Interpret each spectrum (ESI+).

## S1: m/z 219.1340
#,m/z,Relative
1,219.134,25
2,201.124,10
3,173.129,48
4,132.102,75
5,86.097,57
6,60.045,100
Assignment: [M+H]+, C9H18N2O4, CC(C)CC(NC(=O)C(N)CO)C(=O)O, Serylleucine [level 2] A positional isomer or stereoisomer could give the same spectrum. It comes off at 35 s.
Assigned peaks: 60.045 C2H6NO+; 86.097 C5H12N+; 132.102 C6H14NO2+; 173.129 C8H17N2O2+; 201.124 C9H17N2O3+; 219.134 C9H19N2O4+ precursor

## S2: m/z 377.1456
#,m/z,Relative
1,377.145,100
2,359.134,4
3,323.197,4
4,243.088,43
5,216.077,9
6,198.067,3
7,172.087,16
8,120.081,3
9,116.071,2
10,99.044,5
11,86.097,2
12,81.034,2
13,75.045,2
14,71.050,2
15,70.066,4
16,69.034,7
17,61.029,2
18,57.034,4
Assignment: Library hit: Riboflavin; C17H20N4O6; [M+H]+; Cc1cc2nc3c(O)nc(=O)nc-3n(CC(O)C(O)C(O)CO)c2cc1C. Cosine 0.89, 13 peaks. It comes off at 117 s.
Assigned peaks: 57.034 C3H5O+; 61.029 C2H5O2+; 69.034 C4H5O+; 71.050 C4H7O+; 75.045 C3H7O2+; 81.034 C5H5O+; 99.044 C5H7O2+; 172.087 C10H10N3+; 198.067 C11H8N3O+; 216.077 C11H10N3O2+; 377.145 C17H21N4O6+ precursor

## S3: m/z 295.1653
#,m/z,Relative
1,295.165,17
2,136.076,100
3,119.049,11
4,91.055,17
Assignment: Neutral formula C15H22N2O4 ([M+H]+); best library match H-Tyr-Ile-OH, SMILES CCC(C)C(NC(=O)C(N)Cc1ccc(O)cc1)C(=O)O. Ambiguous: H-Tyr-Leu-OH (CC(C)CC(NC(=O)C(N)Cc1ccc(O)cc1)C(=O)O) fits too. It comes off at 102 s.
Assigned peaks: 91.055 C7H7+; 119.049 C8H7O+; 136.076 C8H10NO+; 295.165 C15H23N2O4+ precursor

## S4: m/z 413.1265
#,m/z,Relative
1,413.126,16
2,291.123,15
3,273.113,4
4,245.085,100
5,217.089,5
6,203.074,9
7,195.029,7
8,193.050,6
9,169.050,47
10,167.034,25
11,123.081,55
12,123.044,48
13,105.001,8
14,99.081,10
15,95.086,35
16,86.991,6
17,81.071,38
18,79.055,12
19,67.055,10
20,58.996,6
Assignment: [M+H]+ of Sumalarin C (C19H24O8S); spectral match. CC1CCCC(SCC(O)C(=O)O)CC(=O)c2c(O)cc(O)cc2CC(=O)O1. It comes off at 161 s.
Assigned peaks: 58.996 C2H3S+; 67.055 C5H7+; 79.055 C6H7+; 81.071 C6H9+; 86.991 C3H3OS+; 95.086 C7H11+; 99.081 C6H11O+; 105.001 C3H5O2S+; 123.044 C7H7O2+; 123.081 C8H11O+; 167.034 C8H7O4+; 169.050 C8H9O4+; 193.050 C10H9O4+; 195.029 C9H7O5+; 203.074 C9H15O3S+; 245.085 C11H17O4S+; 273.113 C16H17O4+; 291.123 C16H19O5+ (*C1CCCC(C)OC(=O)Cc2cc(O)cc(O)c2C(=O)C1); 413.126 C19H25O8S+ precursor

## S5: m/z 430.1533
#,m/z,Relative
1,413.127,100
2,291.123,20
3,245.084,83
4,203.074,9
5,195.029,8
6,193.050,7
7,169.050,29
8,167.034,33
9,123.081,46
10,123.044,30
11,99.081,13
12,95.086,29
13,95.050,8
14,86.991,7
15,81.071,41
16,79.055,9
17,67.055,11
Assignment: C19H24O8S, seen as [M+NH4]+. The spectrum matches Sumalarin C, CC1CCCC(SCC(O)C(=O)O)CC(=O)c2c(O)cc(O)cc2CC(=O)O1 (MSI level 2). Regioisomers cannot be ruled out by MS2. Class: Phenylpropanoids and polyketides > Macrolides and analogues. It comes off at 161 s.
Assigned peaks: 67.055 C5H7+; 79.055 C6H7+; 81.071 C6H9+; 86.991 C3H3OS+; 95.050 C6H7O+; 95.086 C7H11+; 99.081 C6H11O+; 123.044 C7H7O2+; 123.081 C8H11O+; 167.034 C8H7O4+; 169.050 C8H9O4+; 193.050 C10H9O4+; 195.029 C9H7O5+; 203.074 C9H15O3S+; 245.084 C11H17O4S+; 291.123 C16H19O5+ (*C1CCCC(C)OC(=O)Cc2cc(O)cc(O)c2C(=O)C1); 413.127 C19H25O8S+

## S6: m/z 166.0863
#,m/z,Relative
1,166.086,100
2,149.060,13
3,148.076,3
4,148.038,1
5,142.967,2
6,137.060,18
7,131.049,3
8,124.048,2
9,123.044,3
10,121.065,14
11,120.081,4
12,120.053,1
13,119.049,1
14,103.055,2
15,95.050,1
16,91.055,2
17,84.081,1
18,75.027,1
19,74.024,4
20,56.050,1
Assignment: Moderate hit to Phenylalanine, NC(Cc1ccccc1)C(=O)O; C9H11NO2 as [M+H]+. The formula is firmer than the structure. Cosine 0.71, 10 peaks. It comes off at 18 s.
Assigned peaks: 103.055 C8H7+; 120.081 C8H10N+; 121.065 C8H9O+; 123.044 C7H7O2+; 131.049 C9H7O+; 137.060 C8H9O2+; 148.076 C9H10NO+; 149.060 C9H9O2+; 166.086 C9H12NO2+ precursor

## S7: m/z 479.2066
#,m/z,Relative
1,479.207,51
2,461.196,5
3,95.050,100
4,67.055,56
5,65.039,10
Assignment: Putatively bisorbibutenolide (C28H32O8, [M+H-H2O]+): C(=CC=CC)C(=O)C1C(C2(C)OC(=O)C(C)=C2O)C2C(=C(O)C=CC=CC)C(=O)C1(C)C(=O)C2(C)O. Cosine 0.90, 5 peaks. It comes off at 236 s.
Assigned peaks: 65.039 C5H5+; 67.055 C5H7+ (*C=CC=CC); 95.050 C6H7O+ (*C(=O)C=CC=CC); 479.207 C28H31O7+ precursor

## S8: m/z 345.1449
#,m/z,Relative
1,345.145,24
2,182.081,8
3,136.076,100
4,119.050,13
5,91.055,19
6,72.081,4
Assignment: C18H20N2O5, seen as [M+H]+. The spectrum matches Tyr-Tyr, C(Cc1ccc(O)cc1)(N=C(O)C(N)Cc1ccc(O)cc1)C(=O)O (MSI level 2). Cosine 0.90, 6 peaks. It comes off at 60 s.
Assigned peaks: 91.055 C7H7+ benzyl/tropylium; 119.050 C8H7O+; 136.076 C8H10NO+ tyrosine immonium; 182.081 C9H12NO3+; 345.145 C18H21N2O5+ precursor

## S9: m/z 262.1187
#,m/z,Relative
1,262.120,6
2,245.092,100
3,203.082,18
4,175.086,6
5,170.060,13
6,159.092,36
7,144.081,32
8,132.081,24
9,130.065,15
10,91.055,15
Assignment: Trp-gly, C13H15N3O3, [M+H]+, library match (level 2). SMILES NC(Cc1c[nH]c2ccccc12)C(=O)NCC(=O)O A positional isomer or stereoisomer could give the same spectrum. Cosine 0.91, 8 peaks. It comes off at 70 s.
Assigned peaks: 130.065 C9H8N+ indolylmethyl (quinolinium); 132.081 C9H10N+ (*Cc1c[nH]c2ccccc12); 144.081 C10H10N+; 159.092 C10H11N2+ tryptophan immonium; 170.060 C11H8NO+; 203.082 C11H11N2O2+; 245.092 C13H13N2O3+; 262.120 C13H16N3O3+ precursor

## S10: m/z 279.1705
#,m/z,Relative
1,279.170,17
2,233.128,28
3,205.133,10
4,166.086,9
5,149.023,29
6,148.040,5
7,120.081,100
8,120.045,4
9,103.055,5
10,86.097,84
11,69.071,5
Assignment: Formula C15H22N2O3, ion [M+H]+. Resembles H-Leu-Phe-OH (c1ccc(CC(NC(=O)C(N)CC(C)C)C(=O)O)cc1) but not peak for peak; possibly an isomer. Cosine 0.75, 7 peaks. It comes off at 136 s.
Assigned peaks: 69.071 C5H9+; 86.097 C5H12N+; 120.081 C8H10N+; 149.023 C8H5O3+; 166.086 C9H12NO2+; 279.170 C15H23N2O3+ precursor

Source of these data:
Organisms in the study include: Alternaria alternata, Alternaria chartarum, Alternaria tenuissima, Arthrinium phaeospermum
MS platform: Q Exactive Plus
Preparation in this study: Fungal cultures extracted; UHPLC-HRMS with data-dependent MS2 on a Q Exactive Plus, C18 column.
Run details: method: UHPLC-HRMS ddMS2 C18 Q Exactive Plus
Dataset: environmental fungi dataset 01
Keywords: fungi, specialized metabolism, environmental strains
